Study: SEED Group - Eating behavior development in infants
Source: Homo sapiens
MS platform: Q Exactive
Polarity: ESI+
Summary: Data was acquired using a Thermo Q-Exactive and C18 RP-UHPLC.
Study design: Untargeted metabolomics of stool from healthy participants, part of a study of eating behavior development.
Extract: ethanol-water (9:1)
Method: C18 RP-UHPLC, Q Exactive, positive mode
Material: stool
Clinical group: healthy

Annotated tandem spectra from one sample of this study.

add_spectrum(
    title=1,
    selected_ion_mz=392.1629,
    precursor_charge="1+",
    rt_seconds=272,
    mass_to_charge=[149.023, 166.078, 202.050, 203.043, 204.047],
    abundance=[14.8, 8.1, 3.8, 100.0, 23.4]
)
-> No confident match or formula.

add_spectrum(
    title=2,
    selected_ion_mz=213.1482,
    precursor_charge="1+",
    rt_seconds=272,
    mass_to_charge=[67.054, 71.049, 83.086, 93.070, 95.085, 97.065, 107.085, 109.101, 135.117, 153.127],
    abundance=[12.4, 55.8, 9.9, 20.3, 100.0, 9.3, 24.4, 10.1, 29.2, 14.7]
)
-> The ion is C12H21O3+. Estimated probability 1.00.
Assigned peaks: 67.054 C5H7+ loss of C7H14O3; 71.049 C4H7O+ loss of C8H14O2; 83.086 C6H11+ loss of C6H10O3; 93.070 C7H9+ loss of C5H12O3; 95.085 C7H11+ loss of C5H10O3; 97.065 C6H9O+ loss of C6H12O2; 107.085 C8H11+ loss of C4H10O3; 109.101 C8H13+ loss of C4H8O3; 135.117 C10H15+ loss of C2H6O3; 153.127 C10H17O+ loss of C2H4O2

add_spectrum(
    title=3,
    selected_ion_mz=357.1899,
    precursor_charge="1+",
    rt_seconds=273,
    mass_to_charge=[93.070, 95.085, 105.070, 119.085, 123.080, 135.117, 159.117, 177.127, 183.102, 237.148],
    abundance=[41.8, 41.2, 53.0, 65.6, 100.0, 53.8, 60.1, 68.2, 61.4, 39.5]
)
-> Likely formula C18H28O7 ([M+H]+, ion C18H29O7+). Estimated probability 0.95.
Assigned peaks: 93.070 C7H9+; 95.085 C7H11+; 105.070 C8H9+; 119.085 C9H11+; 123.080 C8H11O+; 135.117 C10H15+; 159.117 C12H15+ loss of C6H14O7; 177.127 C12H17O+ loss of C6H12O6; 183.102 C10H15O3+ loss of C8H14O4; 237.148 C14H21O3+ loss of C4H8O4

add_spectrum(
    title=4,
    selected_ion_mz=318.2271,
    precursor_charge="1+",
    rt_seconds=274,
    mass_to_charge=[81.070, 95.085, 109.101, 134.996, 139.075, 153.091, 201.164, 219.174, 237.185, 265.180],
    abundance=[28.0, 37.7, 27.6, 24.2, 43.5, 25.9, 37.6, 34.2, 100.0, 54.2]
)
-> Likely formula C16H28O5 ([M+NH4]+, ion C16H32NO5+). Estimated probability 0.98.
Assigned peaks: 81.070 C6H9+; 95.085 C7H11+; 109.101 C8H13+; 139.075 C8H11O2+ loss of C8H21NO3; 153.091 C9H13O2+ loss of C7H19NO3; 201.164 C15H21+ loss of CH11NO5; 219.174 C15H23O+ loss of CH9NO4; 237.185 C15H25O2+ loss of CH7NO3; 265.180 C16H25O3+ loss of 2 H2O + NH3

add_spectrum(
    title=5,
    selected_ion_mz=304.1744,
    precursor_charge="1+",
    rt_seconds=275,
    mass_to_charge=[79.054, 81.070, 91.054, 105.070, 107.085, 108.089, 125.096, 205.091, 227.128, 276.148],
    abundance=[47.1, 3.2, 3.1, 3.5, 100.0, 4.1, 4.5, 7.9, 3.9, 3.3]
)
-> Likely formula C14H22O6 ([M+NH4]+, ion C14H26NO6+). Likely class: Carboxylic acids and derivatives. Estimated probability 0.92.
Assigned peaks: 79.054 C6H7+; 107.085 C8H11+ loss of C6H15NO6; 125.096 C8H13O+ loss of C6H13NO5

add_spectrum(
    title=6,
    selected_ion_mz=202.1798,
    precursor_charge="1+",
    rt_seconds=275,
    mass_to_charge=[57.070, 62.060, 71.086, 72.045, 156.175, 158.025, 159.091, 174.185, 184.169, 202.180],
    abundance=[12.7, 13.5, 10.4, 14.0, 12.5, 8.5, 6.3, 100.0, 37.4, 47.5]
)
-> Likely formula C11H23NO2 ([M+H]+, ion C11H24NO2+). Estimated probability 0.99.
Chance of each structure for C11H23NO2 [M+H]+: CCCCCCCCN(C=O)CCO (in silico) 0.19; something else 0.81
Assigned peaks: 57.070 C4H9+ loss of C7H15NO2; 62.060 C2H8NO+ loss of C9H16O; 71.086 C5H11+ loss of C6H13NO2; 72.045 C3H6NO+ loss of C8H18O; 156.175 C10H22N+ loss of CH2O2; 174.185 C10H24NO+ loss of CO; 184.169 C11H22NO+ loss of H2O; 202.180 C11H24NO2+ precursor

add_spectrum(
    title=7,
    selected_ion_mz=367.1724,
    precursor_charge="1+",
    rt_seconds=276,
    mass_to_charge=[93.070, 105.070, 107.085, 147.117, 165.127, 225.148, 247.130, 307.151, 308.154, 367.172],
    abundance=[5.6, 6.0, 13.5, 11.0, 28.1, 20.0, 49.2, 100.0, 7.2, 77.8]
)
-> Likely formula C17H28O7 ([M+Na]+, ion C17H28NaO7+). Estimated probability 0.97.
Assigned peaks: 93.070 C7H9+; 105.070 C8H9+; 107.085 C8H11+; 147.117 C11H15+; 165.127 C11H17O+; 225.148 C13H21O3+ loss of C4H7NaO4; 247.130 C13H20NaO3+ loss of C4H8O4; 307.151 C15H24NaO5+ loss of C2H4O2; 367.172 C17H28NaO7+ precursor

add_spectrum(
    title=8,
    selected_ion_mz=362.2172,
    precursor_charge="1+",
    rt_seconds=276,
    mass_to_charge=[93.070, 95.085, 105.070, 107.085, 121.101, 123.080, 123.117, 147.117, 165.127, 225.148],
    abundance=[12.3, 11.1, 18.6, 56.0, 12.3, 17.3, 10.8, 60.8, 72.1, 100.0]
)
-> Likely formula C17H28O7 ([M+NH4]+, ion C17H32NO7+). Estimated probability 0.99.
Assigned peaks: 93.070 C7H9+; 95.085 C7H11+; 105.070 C8H9+; 107.085 C8H11+; 121.101 C9H13+; 123.080 C8H11O+; 123.117 C9H15+; 147.117 C11H15+; 165.127 C11H17O+ loss of C6H15NO6; 225.148 C13H21O3+ loss of C4H11NO4
